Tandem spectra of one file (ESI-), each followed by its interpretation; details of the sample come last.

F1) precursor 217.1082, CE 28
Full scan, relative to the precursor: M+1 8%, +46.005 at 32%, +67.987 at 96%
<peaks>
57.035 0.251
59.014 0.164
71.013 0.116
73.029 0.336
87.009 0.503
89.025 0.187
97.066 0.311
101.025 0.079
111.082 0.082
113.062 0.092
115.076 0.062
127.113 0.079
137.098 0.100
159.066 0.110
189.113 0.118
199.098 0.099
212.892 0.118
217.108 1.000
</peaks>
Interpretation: Composition C10H17O5-; not identified further. Estimated probability 0.99. Elutes at 94 s.
Peaks: 217.108: C10H17O5- precursor; 199.098: C10H15O4- (H2O lost); 189.113: C9H17O4- (CO lost); 159.066: C7H11O4- (C3H6O lost); 137.098: C9H13O- (CH4O4 lost); 127.113: C8H15O- (C2H2O4 lost); 115.076: C6H11O2-; 113.062: C6H9O2-; 111.082: C7H11O-; 101.025: C4H5O3-; 97.066: C6H9O-; 89.025: C3H5O3-; 87.009: C3H3O3-; 73.029: C3H5O2-; 71.013: C3H3O2-; 59.014: C2H3O2-; 57.035: C3H5O-

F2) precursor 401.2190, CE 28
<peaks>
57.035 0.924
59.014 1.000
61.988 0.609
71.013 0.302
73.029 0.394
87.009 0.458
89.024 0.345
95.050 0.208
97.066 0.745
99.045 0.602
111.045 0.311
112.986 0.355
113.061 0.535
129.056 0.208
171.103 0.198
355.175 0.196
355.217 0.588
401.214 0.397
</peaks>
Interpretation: Composition C20H33O8-; not identified further. Estimated probability 1.00. Elutes at 106 s.
Peaks: 401.214: C20H33O8- precursor; 171.103: C9H15O3-; 129.056: C6H9O3-; 113.061: C6H9O2-; 111.045: C6H7O2-; 99.045: C5H7O2-; 97.066: C6H9O-; 95.050: C6H7O-; 89.024: C3H5O3-; 87.009: C3H3O3-; 73.029: C3H5O2-; 71.013: C3H3O2-; 59.014: C2H3O2-; 57.035: C3H5O-

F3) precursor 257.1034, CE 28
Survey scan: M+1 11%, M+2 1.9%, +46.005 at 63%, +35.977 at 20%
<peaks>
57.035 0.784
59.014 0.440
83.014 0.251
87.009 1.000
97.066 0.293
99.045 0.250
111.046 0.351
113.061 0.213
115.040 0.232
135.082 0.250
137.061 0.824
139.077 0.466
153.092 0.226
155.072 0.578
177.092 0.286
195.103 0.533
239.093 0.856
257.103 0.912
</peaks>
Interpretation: Composition C12H17O6-; not identified further. Estimated probability 1.00. Elutes at 93 s.
Peaks: 257.103: C12H17O6- precursor; 239.093: C12H15O5- (H2O lost); 195.103: C11H15O3- (CH2O3 lost); 177.092: C11H13O2- (CH4O4 lost); 155.072: C8H11O3-; 153.092: C9H13O2-; 139.077: C8H11O2-; 137.061: C8H9O2-; 135.082: C9H11O-; 115.040: C5H7O3-; 113.061: C6H9O2-; 111.046: C6H7O2-; 99.045: C5H7O2-; 97.066: C6H9O-; 87.009: C3H3O3-; 83.014: C4H3O2-; 59.014: C2H3O2-; 57.035: C3H5O-

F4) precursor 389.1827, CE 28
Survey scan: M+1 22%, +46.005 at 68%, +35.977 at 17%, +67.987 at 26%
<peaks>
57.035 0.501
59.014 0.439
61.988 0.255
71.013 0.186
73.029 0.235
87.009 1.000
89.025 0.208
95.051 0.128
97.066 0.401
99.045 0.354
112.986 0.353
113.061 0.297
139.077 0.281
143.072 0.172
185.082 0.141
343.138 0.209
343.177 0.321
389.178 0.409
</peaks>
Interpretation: Composition C18H29O9-; not identified further. Estimated probability 1.00. Elutes at 92 s.
Peaks: 389.178: C18H29O9- precursor; 343.177: C17H27O7- (CH2O2 lost); 185.082: C9H13O4-; 143.072: C7H11O3-; 139.077: C8H11O2-; 113.061: C6H9O2-; 99.045: C5H7O2-; 97.066: C6H9O-; 95.051: C6H7O-; 89.025: C3H5O3-; 87.009: C3H3O3-; 73.029: C3H5O2-; 71.013: C3H3O2-; 59.014: C2H3O2-; 57.035: C3H5O-

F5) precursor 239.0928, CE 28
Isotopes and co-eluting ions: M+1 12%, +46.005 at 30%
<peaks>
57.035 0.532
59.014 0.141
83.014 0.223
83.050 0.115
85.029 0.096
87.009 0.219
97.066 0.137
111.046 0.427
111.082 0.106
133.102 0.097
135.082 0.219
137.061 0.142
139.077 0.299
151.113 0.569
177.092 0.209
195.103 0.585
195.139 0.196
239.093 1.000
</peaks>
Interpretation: Composition C12H15O5-; not identified further. Estimated probability 1.00. Elutes at 95 s.
Peaks: 239.093: C12H15O5- precursor; 195.103: C11H15O3- (CO2 lost); 177.092: C11H13O2- (CH2O3 lost); 151.113: C10H15O- (C2O4 lost); 139.077: C8H11O2-; 137.061: C8H9O2-; 135.082: C9H11O-; 133.102: C10H13-; 111.082: C7H11O-; 111.046: C6H7O2-; 97.066: C6H9O-; 87.009: C3H3O3-; 85.029: C4H5O2-; 83.050: C5H7O-; 83.014: C4H3O2-; 59.014: C2H3O2-; 57.035: C3H5O-

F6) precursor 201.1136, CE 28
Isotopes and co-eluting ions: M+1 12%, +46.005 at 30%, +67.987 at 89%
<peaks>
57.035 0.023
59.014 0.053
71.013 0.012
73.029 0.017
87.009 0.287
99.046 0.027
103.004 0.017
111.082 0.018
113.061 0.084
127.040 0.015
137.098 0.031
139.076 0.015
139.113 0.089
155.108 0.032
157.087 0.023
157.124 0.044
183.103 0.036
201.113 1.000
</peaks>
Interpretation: Composition C10H17O4-; not identified further. Estimated probability 1.00. Elutes at 97 s.
Peaks: 201.113: C10H17O4- precursor; 183.103: C10H15O3- (H2O lost); 157.124: C9H17O2- (CO2 lost); 157.087: C8H13O3- (C2H4O lost); 155.108: C9H15O2- (CH2O2 lost); 139.113: C9H15O- (CH2O3 lost); 139.076: C8H11O2- (C2H6O2 lost); 137.098: C9H13O- (CH2O2 + H2O lost); 127.040: C6H7O3- (C4H10O lost); 113.061: C6H9O2- (C4H8O2 lost); 111.082: C7H11O- (C3H6O3 lost); 103.004: C3H3O4- (C7H14 lost); 99.046: C5H7O2-; 87.009: C3H3O3-; 73.029: C3H5O2-; 71.013: C3H3O2-; 59.014: C2H3O2-; 57.035: C3H5O-

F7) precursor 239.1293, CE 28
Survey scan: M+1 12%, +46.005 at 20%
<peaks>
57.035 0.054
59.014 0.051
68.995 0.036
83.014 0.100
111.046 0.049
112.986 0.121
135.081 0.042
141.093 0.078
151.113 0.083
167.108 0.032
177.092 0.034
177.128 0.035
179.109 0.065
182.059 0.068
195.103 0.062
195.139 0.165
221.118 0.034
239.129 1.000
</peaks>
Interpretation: Composition C13H19O4-; not identified further. This ion alone may not settle the call. Estimated probability 0.92. Elutes at 118 s.
Peaks: 239.129: C13H19O4- precursor; 221.118: C13H17O3- (H2O lost); 195.139: C12H19O2- (CO2 lost); 195.103: C11H15O3- (C2H4O lost); 182.059: C9H10O4-•; 179.109: C11H15O2- (C2H4O2 lost); 177.128: C12H17O- (CH2O3 lost); 177.092: C11H13O2- (C2H6O2 lost); 167.108: C10H15O2- (C3H4O2 lost); 151.113: C10H15O- (C3H4O3 lost); 141.093: C8H13O2- (C5H6O2 lost); 135.081: C9H11O-; 111.046: C6H7O2-; 83.014: C4H3O2-; 59.014: C2H3O2-; 57.035: C3H5O-

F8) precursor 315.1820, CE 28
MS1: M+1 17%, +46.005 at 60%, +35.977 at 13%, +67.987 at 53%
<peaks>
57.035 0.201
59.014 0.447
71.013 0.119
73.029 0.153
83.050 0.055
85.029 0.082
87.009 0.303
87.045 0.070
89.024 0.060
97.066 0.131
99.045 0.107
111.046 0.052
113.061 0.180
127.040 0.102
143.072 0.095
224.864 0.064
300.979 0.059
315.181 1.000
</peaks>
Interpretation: Composition C16H27O6-; not identified further. Estimated probability 0.96. Elutes at 105 s.
Peaks: 315.181: C16H27O6- precursor; 143.072: C7H11O3-; 127.040: C6H7O3-; 113.061: C6H9O2-; 111.046: C6H7O2-; 99.045: C5H7O2-; 97.066: C6H9O-; 89.024: C3H5O3-; 87.045: C4H7O2-; 87.009: C3H3O3-; 85.029: C4H5O2-; 83.050: C5H7O-; 73.029: C3H5O2-; 59.014: C2H3O2-; 57.035: C3H5O-

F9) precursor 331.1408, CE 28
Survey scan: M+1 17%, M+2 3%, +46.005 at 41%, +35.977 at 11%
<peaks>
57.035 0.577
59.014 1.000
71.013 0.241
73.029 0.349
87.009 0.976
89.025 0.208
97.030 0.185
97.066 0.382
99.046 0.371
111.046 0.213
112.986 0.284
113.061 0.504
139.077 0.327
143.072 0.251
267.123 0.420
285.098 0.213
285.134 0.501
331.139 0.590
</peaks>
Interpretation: Composition C15H23O8-; not identified further. Estimated probability 1.00. Elutes at 93 s.
Peaks: 331.139: C15H23O8- precursor; 285.134: C14H21O6- (CH2O2 lost); 285.098: C13H17O7- (C2H6O lost); 267.123: C14H19O5- (CH2O2 + H2O lost); 143.072: C7H11O3-; 139.077: C8H11O2-; 113.061: C6H9O2-; 111.046: C6H7O2-; 99.046: C5H7O2-; 97.066: C6H9O-; 97.030: C5H5O2-; 89.025: C3H5O3-; 87.009: C3H3O3-; 73.029: C3H5O2-; 71.013: C3H3O2-; 59.014: C2H3O2-; 57.035: C3H5O-

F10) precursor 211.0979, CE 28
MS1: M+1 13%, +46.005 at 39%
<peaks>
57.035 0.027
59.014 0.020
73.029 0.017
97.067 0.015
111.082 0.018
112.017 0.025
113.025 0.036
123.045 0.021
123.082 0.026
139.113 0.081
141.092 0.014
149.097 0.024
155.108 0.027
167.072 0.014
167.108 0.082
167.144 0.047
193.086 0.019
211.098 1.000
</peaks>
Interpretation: Composition C11H15O4-; not identified further. Estimated probability 0.99. Elutes at 103 s.
Peaks: 211.098: C11H15O4- precursor; 167.108: C10H15O2- (CO2 lost); 167.072: C9H11O3- (C2H4O lost); 155.108: C9H15O2- (C2O2 lost); 149.097: C10H13O- (CH2O3 lost); 141.092: C8H13O2- (C3H2O2 lost); 139.113: C9H15O- (C2O3 lost); 123.082: C8H11O- (C3H4O3 lost); 123.045: C7H7O2- (C4H8O2 lost); 113.025: C5H5O3- (C6H10O lost); 112.017: C5H4O3-•; 111.082: C7H11O-; 97.067: C6H9O-; 73.029: C3H5O2-; 59.014: C2H3O2-; 57.035: C3H5O-

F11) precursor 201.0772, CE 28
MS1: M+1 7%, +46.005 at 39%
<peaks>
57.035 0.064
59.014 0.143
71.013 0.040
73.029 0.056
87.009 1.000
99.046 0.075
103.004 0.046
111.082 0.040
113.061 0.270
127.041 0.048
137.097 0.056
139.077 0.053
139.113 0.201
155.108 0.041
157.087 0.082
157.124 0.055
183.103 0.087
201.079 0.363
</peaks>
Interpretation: Best ion formula, uncertain: C9H13O5-. Estimated probability 0.85. Elutes at 95 s.
Peaks: 201.079: C9H13O5- precursor; 157.087: C8H13O3- (CO2 lost); 139.077: C8H11O2- (CH2O3 lost); 127.041: C6H7O3- (C3H6O2 lost); 113.061: C6H9O2- (C3H4O3 lost); 103.004: C3H3O4- (C6H10O lost); 99.046: C5H7O2-; 87.009: C3H3O3-; 73.029: C3H5O2-; 59.014: C2H3O2-; 57.035: C3H5O-

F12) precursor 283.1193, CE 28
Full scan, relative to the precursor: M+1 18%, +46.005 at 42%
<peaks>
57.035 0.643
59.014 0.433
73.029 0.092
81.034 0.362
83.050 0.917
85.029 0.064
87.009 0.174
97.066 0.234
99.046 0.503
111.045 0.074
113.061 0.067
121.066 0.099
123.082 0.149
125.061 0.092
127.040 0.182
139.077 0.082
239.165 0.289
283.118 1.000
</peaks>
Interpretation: C14H19O6-; most likely C14H20O6 as [M-H]-. No structure assigned. Estimated probability 0.88. Elutes at 97 s.
Peaks: 283.118: C14H19O6- precursor; 139.077: C8H11O2-; 127.040: C6H7O3-; 125.061: C7H9O2-; 123.082: C8H11O-; 121.066: C8H9O-; 113.061: C6H9O2-; 111.045: C6H7O2-; 99.046: C5H7O2-; 97.066: C6H9O-; 87.009: C3H3O3-; 85.029: C4H5O2-; 83.050: C5H7O-; 81.034: C5H5O-; 73.029: C3H5O2-; 59.014: C2H3O2-; 57.035: C3H5O-

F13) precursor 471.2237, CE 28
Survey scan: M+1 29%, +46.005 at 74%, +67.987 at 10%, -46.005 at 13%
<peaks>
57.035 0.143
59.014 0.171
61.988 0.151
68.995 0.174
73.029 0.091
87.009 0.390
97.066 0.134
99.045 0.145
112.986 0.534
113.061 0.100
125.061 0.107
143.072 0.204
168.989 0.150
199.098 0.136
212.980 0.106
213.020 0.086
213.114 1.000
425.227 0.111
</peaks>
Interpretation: Composition C23H35O10-; not identified further. This ion alone may not settle the call. Estimated probability 0.91. Elutes at 93 s.
Peaks: 213.114: C11H17O4-; 199.098: C10H15O4-; 143.072: C7H11O3-; 125.061: C7H9O2-; 113.061: C6H9O2-; 99.045: C5H7O2-; 97.066: C6H9O-; 87.009: C3H3O3-; 73.029: C3H5O2-; 59.014: C2H3O2-; 57.035: C3H5O-

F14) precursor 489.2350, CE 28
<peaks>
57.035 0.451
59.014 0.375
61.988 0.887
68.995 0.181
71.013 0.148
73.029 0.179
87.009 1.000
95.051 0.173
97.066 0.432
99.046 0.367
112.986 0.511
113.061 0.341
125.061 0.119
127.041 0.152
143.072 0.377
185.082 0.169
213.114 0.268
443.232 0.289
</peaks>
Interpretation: Composition C23H37O11-; not identified further. Estimated probability 0.98. Elutes at 96 s.
Peaks: 213.114: C11H17O4-; 185.082: C9H13O4-; 143.072: C7H11O3-; 127.041: C6H7O3-; 125.061: C7H9O2-; 113.061: C6H9O2-; 99.046: C5H7O2-; 97.066: C6H9O-; 95.051: C6H7O-; 87.009: C3H3O3-; 73.029: C3H5O2-; 71.013: C3H3O2-; 59.014: C2H3O2-; 57.035: C3H5O-

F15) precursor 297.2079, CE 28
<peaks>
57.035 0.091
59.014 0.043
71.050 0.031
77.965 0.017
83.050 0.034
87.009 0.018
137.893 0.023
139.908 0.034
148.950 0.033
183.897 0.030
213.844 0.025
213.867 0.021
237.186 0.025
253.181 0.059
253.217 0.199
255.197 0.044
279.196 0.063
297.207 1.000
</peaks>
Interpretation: Composition C17H29O4-; not identified further. Estimated probability 0.98. Elutes at 122 s.
Peaks: 297.207: C17H29O4- precursor; 279.196: C17H27O3- (H2O lost); 255.197: C15H27O3- (C2H2O lost); 253.217: C16H29O2- (CO2 lost); 253.181: C15H25O3- (C2H4O lost); 237.186: C15H25O2- (C2H4O2 lost); 87.009: C3H3O3-; 83.050: C5H7O-; 71.050: C4H7O-; 59.014: C2H3O2-; 57.035: C3H5O-

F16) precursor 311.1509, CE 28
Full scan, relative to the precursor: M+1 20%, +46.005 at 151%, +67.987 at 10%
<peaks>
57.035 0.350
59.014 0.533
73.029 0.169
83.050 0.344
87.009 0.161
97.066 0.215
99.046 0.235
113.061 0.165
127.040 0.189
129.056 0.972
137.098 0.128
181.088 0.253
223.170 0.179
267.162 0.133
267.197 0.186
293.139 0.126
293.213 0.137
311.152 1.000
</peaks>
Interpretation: Composition C16H23O6-; not identified further. Estimated probability 0.93. Elutes at 101 s.
Peaks: 311.152: C16H23O6- precursor; 293.139: C16H21O5- (H2O lost); 223.170: C14H23O2- (C2O4 lost); 181.088: C10H13O3-; 137.098: C9H13O-; 129.056: C6H9O3-; 127.040: C6H7O3-; 113.061: C6H9O2-; 99.046: C5H7O2-; 97.066: C6H9O-; 87.009: C3H3O3-; 83.050: C5H7O-; 73.029: C3H5O2-; 59.014: C2H3O2-; 57.035: C3H5O-

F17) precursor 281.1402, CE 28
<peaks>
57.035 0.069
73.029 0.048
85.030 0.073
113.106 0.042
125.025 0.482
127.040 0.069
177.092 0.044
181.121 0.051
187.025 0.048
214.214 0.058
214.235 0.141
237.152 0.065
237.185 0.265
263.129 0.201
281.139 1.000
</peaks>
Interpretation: Composition C15H21O5-; not identified further. This ion alone may not settle the call. Estimated probability 0.92. Elutes at 115 s.
Peaks: 281.139: C15H21O5- precursor; 263.129: C15H19O4- (H2O lost); 177.092: C11H13O2-; 127.040: C6H7O3-; 125.025: C6H5O3-; 85.030: C4H5O2-; 73.029: C3H5O2-; 57.035: C3H5O-

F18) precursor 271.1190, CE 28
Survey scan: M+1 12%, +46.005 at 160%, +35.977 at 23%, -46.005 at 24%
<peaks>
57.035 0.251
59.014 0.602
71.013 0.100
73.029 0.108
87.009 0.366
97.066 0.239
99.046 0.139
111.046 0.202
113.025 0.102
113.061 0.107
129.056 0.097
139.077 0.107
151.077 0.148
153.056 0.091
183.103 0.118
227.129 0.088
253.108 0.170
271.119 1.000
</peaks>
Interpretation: Composition C13H19O6-; not identified further. Estimated probability 0.98. Elutes at 95 s.
Peaks: 271.119: C13H19O6- precursor; 253.108: C13H17O5- (H2O lost); 227.129: C12H19O4- (CO2 lost); 183.103: C10H15O3- (C3H4O3 lost); 153.056: C8H9O3-; 151.077: C9H11O2-; 139.077: C8H11O2-; 129.056: C6H9O3-; 113.061: C6H9O2-; 113.025: C5H5O3-; 111.046: C6H7O2-; 99.046: C5H7O2-; 97.066: C6H9O-; 87.009: C3H3O3-; 73.029: C3H5O2-; 71.013: C3H3O2-; 59.014: C2H3O2-; 57.035: C3H5O-

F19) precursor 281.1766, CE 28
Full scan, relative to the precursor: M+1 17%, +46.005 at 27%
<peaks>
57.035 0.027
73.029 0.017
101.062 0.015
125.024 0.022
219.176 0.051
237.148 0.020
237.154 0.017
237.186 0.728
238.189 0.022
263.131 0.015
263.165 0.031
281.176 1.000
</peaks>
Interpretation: C16H25O4-; most likely C16H26O4 as [M-H]-. No structure assigned. Estimated probability 0.96. Elutes at 120 s.
Peaks: 281.176: C16H25O4- precursor; 263.165: C16H23O3- (H2O lost); 237.186: C15H25O2- (CO2 lost); 219.176: C15H23O- (CH2O3 lost)

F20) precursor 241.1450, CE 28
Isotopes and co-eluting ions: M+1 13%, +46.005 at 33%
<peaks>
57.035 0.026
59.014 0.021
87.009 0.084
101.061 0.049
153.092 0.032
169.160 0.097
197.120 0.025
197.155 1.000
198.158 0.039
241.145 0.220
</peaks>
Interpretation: C13H21O4-; most likely C13H22O4 as [M-H]-. No structure assigned. Estimated probability 0.98. Elutes at 112 s.
Peaks: 241.145: C13H21O4- precursor; 197.155: C12H21O2- (CO2 lost); 169.160: C11H21O- (C2O3 lost); 101.061: C5H9O2-; 87.009: C3H3O3-

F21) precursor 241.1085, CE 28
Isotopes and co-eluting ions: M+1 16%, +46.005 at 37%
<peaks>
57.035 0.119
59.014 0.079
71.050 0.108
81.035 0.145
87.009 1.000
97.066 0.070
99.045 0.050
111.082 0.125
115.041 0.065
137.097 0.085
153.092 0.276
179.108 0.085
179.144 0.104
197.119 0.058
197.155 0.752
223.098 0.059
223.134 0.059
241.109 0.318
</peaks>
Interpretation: Composition C12H17O5-; not identified further. Estimated probability 0.99. Elutes at 103 s.
Peaks: 241.109: C12H17O5- precursor; 223.098: C12H15O4- (H2O lost); 197.119: C11H17O3- (CO2 lost); 179.108: C11H15O2- (CH2O3 lost); 153.092: C9H13O2- (C3H4O3 lost); 137.097: C9H13O-; 115.041: C5H7O3-; 111.082: C7H11O-; 99.045: C5H7O2-; 97.066: C6H9O-; 87.009: C3H3O3-; 81.035: C5H5O-; 71.050: C4H7O-; 59.014: C2H3O2-; 57.035: C3H5O-

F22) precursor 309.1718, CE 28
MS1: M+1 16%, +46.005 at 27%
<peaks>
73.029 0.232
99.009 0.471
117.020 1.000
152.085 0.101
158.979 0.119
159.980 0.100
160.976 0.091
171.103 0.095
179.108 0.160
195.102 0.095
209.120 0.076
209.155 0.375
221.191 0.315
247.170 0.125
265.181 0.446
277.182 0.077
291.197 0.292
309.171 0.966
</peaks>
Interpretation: Best ion formula, uncertain: C17H25O5-. Estimated probability 0.79. Elutes at 122 s.
Peaks: 309.171: C17H25O5- precursor; 265.181: C16H25O3- (CO2 lost); 247.170: C16H23O2- (CH2O3 lost); 221.191: C15H25O- (C2O4 lost); 209.155: C13H21O2-; 195.102: C11H15O3-; 179.108: C11H15O2-; 171.103: C9H15O3-; 152.085: C9H12O2-•; 117.020: C4H5O4-; 99.009: C4H3O3-; 73.029: C3H5O2-

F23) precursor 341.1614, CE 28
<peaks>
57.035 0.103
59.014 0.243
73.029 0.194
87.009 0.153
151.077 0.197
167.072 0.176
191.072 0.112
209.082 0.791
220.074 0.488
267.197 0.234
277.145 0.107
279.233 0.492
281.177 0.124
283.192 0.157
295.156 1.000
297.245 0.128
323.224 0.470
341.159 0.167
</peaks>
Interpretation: Composition C17H25O7-; not identified further. Estimated probability 0.98. Elutes at 122 s.
Peaks: 341.159: C17H25O7- precursor; 295.156: C16H23O5- (CH2O2 lost); 277.145: C16H21O4- (CH2O2 + H2O lost); 220.074: C12H12O4-•; 209.082: C11H13O4-; 191.072: C11H11O3-; 167.072: C9H11O3-; 151.077: C9H11O2-; 87.009: C3H3O3-; 73.029: C3H5O2-; 59.014: C2H3O2-; 57.035: C3H5O-

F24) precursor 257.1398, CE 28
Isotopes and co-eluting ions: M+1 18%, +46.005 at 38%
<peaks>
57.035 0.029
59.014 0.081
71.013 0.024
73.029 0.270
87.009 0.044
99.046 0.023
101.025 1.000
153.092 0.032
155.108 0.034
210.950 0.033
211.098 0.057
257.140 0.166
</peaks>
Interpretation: C13H21O5-; most likely C13H22O5 as [M-H]-. No structure assigned. Estimated probability 0.81. Elutes at 109 s.
Peaks: 257.140: C13H21O5- precursor; 211.098: C11H15O4- (C2H6O lost); 101.025: C4H5O3-; 87.009: C3H3O3-; 73.029: C3H5O2-; 59.014: C2H3O2-

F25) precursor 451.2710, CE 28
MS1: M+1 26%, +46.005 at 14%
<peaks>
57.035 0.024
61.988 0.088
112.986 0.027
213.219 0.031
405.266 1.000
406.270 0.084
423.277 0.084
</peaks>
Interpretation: Composition C25H39O7-; not identified further. Class: Steroids and steroid derivatives. Estimated probability 1.00. Elutes at 115 s.
Peaks: 423.277: C24H39O6- (CO lost); 405.266: C24H37O5- (CH2O2 lost)

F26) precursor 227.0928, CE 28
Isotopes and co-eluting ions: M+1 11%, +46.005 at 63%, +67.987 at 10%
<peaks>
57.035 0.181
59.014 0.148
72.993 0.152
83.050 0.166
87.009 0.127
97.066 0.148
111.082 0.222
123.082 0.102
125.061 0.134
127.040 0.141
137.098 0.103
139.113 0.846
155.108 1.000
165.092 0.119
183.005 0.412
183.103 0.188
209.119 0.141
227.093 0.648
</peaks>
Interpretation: C11H15O5-; most likely C11H16O5 as [M-H]-. No structure assigned. Estimated probability 0.98. Elutes at 94 s.
Peaks: 227.093: C11H15O5- precursor; 183.103: C10H15O3- (CO2 lost); 165.092: C10H13O2- (CH2O3 lost); 155.108: C9H15O2- (C2O3 lost); 139.113: C9H15O- (C2O4 lost); 137.098: C9H13O- (C2H2O4 lost); 127.040: C6H7O3-; 125.061: C7H9O2-; 123.082: C8H11O-; 111.082: C7H11O-; 97.066: C6H9O-; 87.009: C3H3O3-; 83.050: C5H7O-; 72.993: C2HO3-; 59.014: C2H3O2-; 57.035: C3H5O-

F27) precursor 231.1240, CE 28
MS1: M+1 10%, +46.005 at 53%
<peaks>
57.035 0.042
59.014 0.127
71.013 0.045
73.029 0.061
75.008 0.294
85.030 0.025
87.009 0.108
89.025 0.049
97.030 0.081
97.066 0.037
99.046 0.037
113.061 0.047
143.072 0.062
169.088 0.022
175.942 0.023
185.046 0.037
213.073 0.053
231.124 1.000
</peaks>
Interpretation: Composition C11H19O5-; not identified further. Estimated probability 0.97. Elutes at 93 s.
Peaks: 231.124: C11H19O5- precursor; 169.088: C9H13O3- (C2H6O2 lost); 143.072: C7H11O3- (C4H8O2 lost); 113.061: C6H9O2-; 99.046: C5H7O2-; 97.066: C6H9O-; 97.030: C5H5O2-; 89.025: C3H5O3-; 87.009: C3H3O3-; 85.030: C4H5O2-; 75.008: C2H3O3-; 73.029: C3H5O2-; 71.013: C3H3O2-; 59.014: C2H3O2-; 57.035: C3H5O-

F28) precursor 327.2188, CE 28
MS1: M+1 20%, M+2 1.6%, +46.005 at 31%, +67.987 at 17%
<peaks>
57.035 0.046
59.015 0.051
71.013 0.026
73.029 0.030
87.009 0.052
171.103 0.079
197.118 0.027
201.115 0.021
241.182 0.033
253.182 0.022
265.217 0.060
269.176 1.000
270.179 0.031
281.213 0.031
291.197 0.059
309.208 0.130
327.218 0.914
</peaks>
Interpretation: Best ion formula, uncertain: C18H31O5-. Estimated probability 0.76. Elutes at 121 s.
Peaks: 327.218: C18H31O5- precursor; 309.208: C18H29O4- (H2O lost); 291.197: C18H27O3- (2 H2O lost); 269.176: C15H25O4- (C3H6O lost); 265.217: C17H29O2- (CH2O3 lost); 171.103: C9H15O3-; 87.009: C3H3O3-; 59.015: C2H3O2-; 57.035: C3H5O-

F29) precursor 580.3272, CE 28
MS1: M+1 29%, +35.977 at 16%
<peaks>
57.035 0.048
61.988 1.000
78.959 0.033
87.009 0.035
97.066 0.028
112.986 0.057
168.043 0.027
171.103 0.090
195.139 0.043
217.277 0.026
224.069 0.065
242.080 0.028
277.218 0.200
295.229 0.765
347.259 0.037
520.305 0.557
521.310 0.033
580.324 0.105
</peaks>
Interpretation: Composition C27H51NO10P-; not identified further. Class: Glycerophospholipids. Estimated probability 1.00. Elutes at 120 s.
Peaks: 580.324: C27H51NO10P- precursor; 520.305: C25H47NO8P- (C2H4O2 lost); 295.229: C18H31O3-; 277.218: C18H29O2-; 224.069: C7H15NO5P-; 195.139: C12H19O2-; 171.103: C9H15O3-; 57.035: C3H5O-

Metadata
Species: Mus musculus
Mass spectrometer: Thermo Q Exactive HF hybrid Orbitrap
Medium: standard chow diet
Material: liver
Title: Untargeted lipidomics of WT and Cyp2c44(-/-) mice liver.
